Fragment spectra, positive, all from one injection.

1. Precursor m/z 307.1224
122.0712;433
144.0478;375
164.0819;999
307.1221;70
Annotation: C14H19N4O2S+; most likely C14H19N4O2S as [M]+. No structure assigned. Retention time: 0.4 min.
Candidates for C14H19N4O2S [M]+, with the chance of each: CC(=O)Nc1nc(C)ncc1C[n+]1csc(CCO)c1C (in silico) (0.20) | CC(=O)OCCc1sc[n+](Cc2cnc(C)nc2N)c1C (0.09) | CC(=O)Nc1ccc(C[n+]2csc(CCO)c2C)c(N)n1 (0.03) | something else (0.68)
Peaks: 122.0712 = C6H8N3+ | 144.0478 = C6H10NOS+ | 164.0819 = C8H10N3O+ | 307.1221 = precursor

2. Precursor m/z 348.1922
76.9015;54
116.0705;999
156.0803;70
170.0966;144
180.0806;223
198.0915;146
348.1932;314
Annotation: Ion formula probably C18H26N3O4+. This ion alone may not settle the call. Retention time: 2.3 min.
Peaks: 116.0705 = C5H10NO2+ | 156.0803 = C11H10N+ | 170.0966 = C12H12N+ | 180.0806 = C13H10N+ | 198.0915 = C13H12NO+ | 348.1932 = precursor

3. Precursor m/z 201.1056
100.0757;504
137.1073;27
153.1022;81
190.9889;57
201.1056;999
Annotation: Composition C9H17N2OS+; not identified further. Retention time: 0.3 min.
Peaks: 100.0757 = C5H10NO+ | 137.1073 = C8H13N2+ | 153.1022 = C8H13N2O+ | 201.1056 = precursor

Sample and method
Source given for the study: environmental samples
Mass spectrometer: Q Exactive
Study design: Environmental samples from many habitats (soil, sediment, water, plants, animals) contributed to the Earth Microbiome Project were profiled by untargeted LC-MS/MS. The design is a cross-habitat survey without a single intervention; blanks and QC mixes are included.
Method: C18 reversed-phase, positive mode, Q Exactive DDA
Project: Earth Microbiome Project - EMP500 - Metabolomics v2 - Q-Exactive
